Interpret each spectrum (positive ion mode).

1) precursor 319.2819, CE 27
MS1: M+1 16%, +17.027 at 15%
83.0849 15 C6H11+
85.1007 40 C6H13+
88.9731 6
97.1006 15 C7H13+
100.8824 6
102.0470 6
103.0747 100 C5H11O2+
113.8592 7
144.9969 8
182.9754 6
234.2552 6
-> Likely formula C18H38O4 ([M+H]+, ion C18H39O4+). It comes off at 0.5 min.
Ranked candidates for C18H38O4 [M+H]+: 1-[2-[2-(2-methoxyethoxy)ethoxy]ethoxy]undecane, CCCCCCCCCCCOCCOCCOCCOC: 0.11; not listed: 0.89

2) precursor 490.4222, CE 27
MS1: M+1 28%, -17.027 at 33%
133.0849 4
135.0791 3
149.0952 6 C10H13O+
153.0899 5 C9H13O2+
158.9627 4
165.0903 3
174.0310 3
186.2014 4
207.1000 100 C12H15O3+
340.8604 3
351.0538 4
361.6971 4
406.7184 3
431.3850 5 C29H51O2+
473.3957 10 C31H53O3+
-> [M+NH4]+ of C31H52O3: alpha-TOCHOPHERYL ACETATE, CC(=O)Oc1c(C)c(C)c2c(c1C)CCC(C)(CCCC(C)CCCC(C)CCCC(C)C)O2, or an isomer much like it. It comes off at 0.5 min.
Ranked candidates for C31H52O3 [M+NH4]+: alpha-TOCHOPHERYL ACETATE, CC(=O)Oc1c(C)c(C)c2c(c1C)CCC(C)(CCCC(C)CCCC(C)CCCC(C)C)O2: 0.30; CCCCCCCCCCCCCCCCC1(C)CCc2c(C)c(OC(C)=O)c(C)c(C)c2O1: 0.05; CC(=O)Oc1c(C)c(C)c2c(c1C)CCC(C)(CCCCC(C)CCCC(C)CCC(C)C)O2: 0.04; CCC(C)CCCC(C)CCCC(C)CCC1(C)CCc2c(C)c(OC(C)=O)c(C)c(C)c2O1: 0.03; CCC(CCCC(C)CCCC(C)C)CCC1(C)CCc2c(C)c(OC(C)=O)c(C)c(C)c2O1: 0.03; not listed: 0.55

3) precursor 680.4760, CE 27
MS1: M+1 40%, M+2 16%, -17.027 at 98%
120.8879 8
148.8264 8
148.8353 13
148.8458 30
148.8553 19
148.8654 16
296.2795 9
414.7182 10
431.3617 10
445.3110 9
493.3405 11 C29H50O4P+
495.2621 74 C30H40O4P+
551.3242 100 C34H48O4P+
607.3851 67 C38H56O4P+
663.4508 34 C42H64O4P+
668.3889 11
-> The ion is C42H67NO4P+. Another ion of the same compound would help confirm this. It comes off at 0.5 min.

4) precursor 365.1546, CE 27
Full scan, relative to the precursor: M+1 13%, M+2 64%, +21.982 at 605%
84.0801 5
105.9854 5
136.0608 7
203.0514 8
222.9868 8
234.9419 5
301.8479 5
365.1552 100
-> Not annotated. It comes off at 0.7 min.

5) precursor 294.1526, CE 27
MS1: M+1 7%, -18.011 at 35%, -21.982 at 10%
84.0801 17 C5H10N+
86.0957 11 C5H12N+
88.0388 100 C3H6NO2+
98.0958 8 C6H12N+
116.1062 12 C6H14NO+
120.0798 16 C8H10N+
129.1015 6
130.0853 12 C6H12NO2+
132.1012 7 C6H14NO2+
144.1010 84 C7H14NO2+
210.1107 9 C11H16NO3+
230.1371 22 C11H20NO4+
248.1481 5 C11H22NO5+
258.1319 16 C12H20NO5+
276.1418 13 C12H22NO6+
276.2026 6
277.1644 8
277.1977 7
-> Likely formula C12H23NO7 ([M+H]+, ion C12H24NO7+). It comes off at 0.7 min.

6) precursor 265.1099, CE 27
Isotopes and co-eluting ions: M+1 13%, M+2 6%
81.0443 3
122.0705 100 C6H8N3+
144.0468 27 C6H10NOS+
-> The ion is C12H17N4OS+. It comes off at 0.7 min.

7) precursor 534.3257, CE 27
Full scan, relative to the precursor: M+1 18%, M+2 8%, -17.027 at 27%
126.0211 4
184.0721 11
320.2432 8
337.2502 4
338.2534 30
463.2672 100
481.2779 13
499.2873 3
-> Unknown. It comes off at 0.8 min.

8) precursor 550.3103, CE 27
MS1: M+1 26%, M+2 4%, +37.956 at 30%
104.1064 12 C5H14NO+
184.0720 100 C5H15NO4P+
532.2991 4 C26H47NO8P+
550.3093 4 precursor
-> The ion is C26H49NO9P+. It comes off at 0.8 min.

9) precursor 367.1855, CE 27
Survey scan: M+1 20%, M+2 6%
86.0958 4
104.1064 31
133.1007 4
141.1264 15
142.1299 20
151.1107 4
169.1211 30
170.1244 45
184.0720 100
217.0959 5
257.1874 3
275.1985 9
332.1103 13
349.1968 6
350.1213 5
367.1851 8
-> No confident match or formula. It comes off at 0.8 min.

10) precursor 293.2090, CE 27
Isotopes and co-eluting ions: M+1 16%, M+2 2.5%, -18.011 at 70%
81.0695 42 C6H9+
93.0694 39 C7H9+
95.0486 26 C6H7O+
95.0851 51 C7H11+
105.0692 28 C8H9+
107.0849 54 C8H11+
109.0642 28 C7H9O+
109.1005 30 C8H13+
119.0847 37 C9H11+
121.1006 30 C9H13+
133.1004 41 C10H13+
145.1001 27 C11H13+
147.1159 30 C11H15+
149.0952 26 C10H13O+
151.1106 30 C10H15O+
163.1106 25 C11H15O+
275.1985 85 C18H27O2+
293.2088 100 precursor
-> The ion is C18H29O3+. It comes off at 0.8 min.

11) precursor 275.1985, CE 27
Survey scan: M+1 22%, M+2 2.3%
81.0694 19 C6H9+
91.0537 21 C7H7+
93.0694 18 C7H9+
95.0850 27 C7H11+
105.0693 43 C8H9+
107.0848 15 C8H11+
109.1004 15 C8H13+
118.0855 19
119.0848 47 C9H11+
121.1004 14 C9H13+
131.0845 15 C10H11+
133.1004 53 C10H13+
145.1001 24 C11H13+
147.1158 51 C11H15+
159.1156 18 C12H15+
161.1314 18 C12H17+
173.1311 15 C13H17+
275.1985 100 precursor
-> The ion is C18H27O2+. Possibly formed in the source. It comes off at 0.8 min.

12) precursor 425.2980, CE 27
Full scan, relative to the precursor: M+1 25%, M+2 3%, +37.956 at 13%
81.0695 4 C6H9+
83.0600 9 C4H7N2+
84.0440 15 C4H6NO+
95.0851 7 C7H11+
101.0704 11 C4H9N2O+
102.0544 9 C4H8NO2+
109.1007 4
121.1005 5 C9H13+
129.0652 64 C5H9N2O2+
130.0491 100 C5H8NO3+
135.1161 6 C10H15+
147.0755 65 C5H11N2O3+
149.1316 3
243.2092 4
261.2195 13 C18H29O+
-> Likely formula C23H40N2O5 ([M+H]+, ion C23H41N2O5+). Likely class: Carboxylic acids and derivatives. It comes off at 0.9 min.

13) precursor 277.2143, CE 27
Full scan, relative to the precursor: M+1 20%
81.0694 48 C6H9+
91.0537 18 C7H7+
93.0694 76 C7H9+
95.0850 53 C7H11+
105.0692 20 C8H9+
107.0849 69 C8H11+
109.1006 25 C8H13+
119.0848 25 C9H11+
121.1004 75 C9H13+
133.1003 26 C10H13+
135.1160 100 C10H15+
145.1003 20 C11H13+
147.1159 38 C11H15+
149.1315 44 C11H17+
159.1157 19 C12H15+
161.1315 17 C12H17+
259.2037 21 C18H27O+
277.2142 94 precursor
-> The ion is C18H29O2+. It comes off at 1.0 min.

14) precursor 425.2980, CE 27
81.0694 5 C6H9+
83.0599 9 C4H7N2+
84.0439 14 C4H6NO+
95.0850 7 C7H11+
101.0704 11 C4H9N2O+
102.0544 8 C4H8NO2+
109.1006 4
121.1004 5 C9H13+
129.0650 65 C5H9N2O2+
130.0490 100 C5H8NO3+
135.1160 5 C10H15+
147.0754 66 C5H11N2O3+
149.1314 3
243.2091 4
261.2194 14 C18H29O+
-> Likely formula C23H40N2O5 ([M+H]+, ion C23H41N2O5+). It comes off at 1.0 min.

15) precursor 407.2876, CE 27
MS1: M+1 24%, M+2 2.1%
81.0695 6 C6H9+
83.0600 11 C4H7N2+
84.0439 16 C4H6NO+
93.0693 5 C7H9+
95.0850 6 C7H11+
101.0704 13 C4H9N2O+
102.0545 6 C4H8NO2+
107.0849 6 C8H11+
121.1005 8 C9H13+
129.0650 65 C5H9N2O2+
130.0490 100 C5H8NO3+
135.1160 8 C10H15+
147.0754 65 C5H11N2O3+
149.1314 8 C11H17+
163.1473 6 C12H19+
243.2089 12 C18H27+
261.2195 22 C18H29O+
376.2569 11
-> [M+H]+ of FA 18:3 amide of glutamine, C23H38N2O4; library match, given at the level the spectrum supports. It comes off at 1.0 min.

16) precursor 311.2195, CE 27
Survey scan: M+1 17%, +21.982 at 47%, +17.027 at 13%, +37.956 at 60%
81.0694 52 C6H9+
93.0694 45 C7H9+
95.0851 65 C7H11+
97.1007 41 C7H13+
99.0799 36 C6H11O+
107.0850 57 C8H11+
109.1005 50 C8H13+
111.0797 56 C7H11O+
121.1005 56 C9H13+
125.0953 56 C8H13O+
133.1003 45 C10H13+
139.1108 41 C9H15O+
147.1158 38 C11H15+
163.1105 37 C11H15O+
209.1157 75 C12H17O3+
237.1108 42
275.1985 98 C18H27O2+
293.2088 100 C18H29O3+
-> The ion is C18H31O4+. It comes off at 1.0 min.

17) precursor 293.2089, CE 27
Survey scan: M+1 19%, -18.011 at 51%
81.0695 29 C6H9+
93.0694 29 C7H9+
95.0484 20 C6H7O+
95.0850 38 C7H11+
105.0693 21 C8H9+
107.0848 32 C8H11+
119.0847 28 C9H11+
121.1006 22 C9H13+
133.1004 29 C10H13+
137.0952 47 C9H13O+
147.1157 20 C11H15+
149.0952 22 C10H13O+
151.1108 42 C10H15O+
159.1154 20 C12H15+
163.1105 25 C11H15O+
177.1260 21 C12H17O+
275.1985 57 C18H27O2+
293.2090 100 precursor
-> The ion is C18H29O3+. It comes off at 1.1 min.

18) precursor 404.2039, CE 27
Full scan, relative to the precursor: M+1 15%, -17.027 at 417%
105.0693 100 C8H9+
111.0433 3
119.0483 3
121.0640 41 C8H9O+
129.0538 7 C6H9O3+
147.0643 7 C6H11O4+
229.1420 4
277.2142 3
-> Likely formula C22H26O6 ([M+NH4]+, ion C22H30NO6+). It comes off at 1.1 min.
Ranked candidates for C22H26O6 [M+NH4]+: Cc1ccc(C2OC3COC(c4ccc(C)cc4)OC3C(C(O)CO)O2)cc1: 0.33; Cc1ccccc1C1OC2COC(c3ccccc3C)OC2C(C(O)CO)O1: 0.08; Cc1ccc(C2OCC(C(O)C(O)C3COC(c4ccc(C)cc4)O3)O2)cc1: 0.08; Cc1ccc(C2OCC(C3OC(c4ccc(C)cc4)OC3C(O)CO)O2)cc1: 0.05; not listed: 0.46

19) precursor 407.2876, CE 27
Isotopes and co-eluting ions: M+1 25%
81.0694 5 C6H9+
83.0600 12 C4H7N2+
84.0440 19 C4H6NO+
93.0694 7 C7H9+
95.0851 7 C7H11+
101.0704 14 C4H9N2O+
102.0544 6 C4H8NO2+
107.0850 7 C8H11+
121.1004 11 C9H13+
129.0650 69 C5H9N2O2+
130.0491 100 C5H8NO3+
135.1160 10 C10H15+
147.0755 69 C5H11N2O3+
149.1316 8 C11H17+
163.1473 8 C12H19+
177.1626 6 C13H21+
243.2089 15 C18H27+
261.2194 28 C18H29O+
-> Lipid FA 18:3 amide of glutamine (C23H38N2O4, [M+H]+), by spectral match. It comes off at 1.1 min.

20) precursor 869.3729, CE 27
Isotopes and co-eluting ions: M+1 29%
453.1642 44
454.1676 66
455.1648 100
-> No annotation. It comes off at 1.1 min.

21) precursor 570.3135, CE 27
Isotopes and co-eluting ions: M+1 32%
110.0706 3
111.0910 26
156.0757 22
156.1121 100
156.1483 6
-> Unknown. It comes off at 1.1 min.

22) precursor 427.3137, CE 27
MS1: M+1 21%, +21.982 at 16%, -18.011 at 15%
83.0600 6 C4H7N2+
84.0440 13 C4H6NO+
95.0850 4
101.0704 10 C4H9N2O+
102.0544 9 C4H8NO2+
129.0650 63 C5H9N2O2+
130.0491 100 C5H8NO3+
131.1166 3
147.0754 55 C5H11N2O3+
245.2250 4 C18H29+
263.2354 10 C18H31O+
280.2614 4
356.2639 26
374.2747 5
409.3031 6 C23H41N2O4+
410.2175 16
-> Likely formula C23H42N2O5 ([M+H]+, ion C23H43N2O5+). Likely class: Carboxylic acids and derivatives. It comes off at 1.2 min.

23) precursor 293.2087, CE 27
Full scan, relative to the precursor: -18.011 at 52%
81.0696 24 C6H9+
93.0693 19 C7H9+
95.0487 22 C6H7O+
95.0850 29 C7H11+
101.0590 20 C5H9O2+
107.0849 23 C8H11+
109.1006 20 C8H13+
119.0847 19 C9H11+
121.1005 20 C9H13+
123.0796 13 C8H11O+
133.1000 21 C10H13+
137.0953 51 C9H13O+
149.0950 16 C10H13O+
151.1107 31 C10H15O+
161.1311 14 C12H17+
163.1106 18 C11H15O+
275.1990 37 C18H27O2+
293.2090 100 precursor
-> The ion is C18H29O3+. It comes off at 1.2 min.

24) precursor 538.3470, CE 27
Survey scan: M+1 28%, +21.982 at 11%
104.1064 6 C5H14NO+
184.0720 100 C5H15NO4P+
185.0755 4
520.3354 5 C26H51NO7P+
-> Likely formula C26H52NO8P ([M+H]+, ion C26H53NO8P+). It comes off at 1.2 min.

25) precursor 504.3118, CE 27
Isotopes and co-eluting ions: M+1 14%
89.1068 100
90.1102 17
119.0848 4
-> No confident match or formula. It comes off at 1.2 min.

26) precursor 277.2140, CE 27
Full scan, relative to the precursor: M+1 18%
81.0694 48 C6H9+
91.0537 20 C7H7+
93.0694 86 C7H9+
95.0850 51 C7H11+
105.0693 27 C8H9+
107.0849 79 C8H11+
109.1006 26 C8H13+
119.0848 29 C9H11+
121.1004 65 C9H13+
133.1003 36 C10H13+
135.1160 73 C10H15+
145.1001 20 C11H13+
147.1160 35 C11H15+
149.1315 43 C11H17+
161.1314 23 C12H17+
163.1106 25 C11H15O+
259.2039 25 C18H27O+
277.2142 100 precursor
-> The ion is C18H29O2+. It comes off at 1.2 min.

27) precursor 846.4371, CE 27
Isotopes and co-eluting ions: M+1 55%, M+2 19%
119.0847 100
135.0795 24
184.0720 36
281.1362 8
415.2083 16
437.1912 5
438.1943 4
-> Not annotated. It comes off at 1.2 min.

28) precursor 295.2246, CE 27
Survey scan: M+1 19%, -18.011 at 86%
81.0695 94 C6H9+
83.0851 38 C6H11+
93.0694 100 C7H9+
95.0850 94 C7H11+
97.1007 45 C7H13+
105.0693 42 C8H9+
107.0849 77 C8H11+
109.1006 52 C8H13+
119.0849 46 C9H11+
121.1004 64 C9H13+
125.0954 42 C8H13O+
133.0640 97
133.1004 55 C10H13+
135.1160 53 C10H15+
147.1158 47 C11H15+
151.1108 54 C10H15O+
161.1313 43 C12H17+
277.2142 97 C16H30NaO2+
-> The ion is C16H32NaO3+. Another ion of the same compound would help confirm this. It comes off at 1.3 min.

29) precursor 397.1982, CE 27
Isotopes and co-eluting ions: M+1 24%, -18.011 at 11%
119.0848 100 C9H11+
267.1214 3
-> The ion is C24H29O5+. It comes off at 1.3 min.
Ranked candidates for C24H30O6 [M+H-H2O]+: Dimethyldibenzylidene sorbitol, Cc1ccc(C2OC3COC(c4ccc(C)c(C)c4)OC3C(C(O)CO)O2)cc1C: 0.21; Cc1ccc(C)c(C2OC3COC(c4cc(C)ccc4C)OC3C(C(O)CO)O2)c1: 0.07; not listed: 0.72

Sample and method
Sample origin: Helicoverpa armigera
Instrument: Thermo Fusion Tribrid Orbitrap
Study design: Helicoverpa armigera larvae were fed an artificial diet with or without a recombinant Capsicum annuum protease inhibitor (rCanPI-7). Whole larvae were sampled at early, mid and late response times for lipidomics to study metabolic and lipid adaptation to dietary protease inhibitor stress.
Method: positive mode
Treatment: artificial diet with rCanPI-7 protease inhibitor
Material: whole larvae
Time: early response (0.5-6 h)
Medium: artificial diet
Dataset: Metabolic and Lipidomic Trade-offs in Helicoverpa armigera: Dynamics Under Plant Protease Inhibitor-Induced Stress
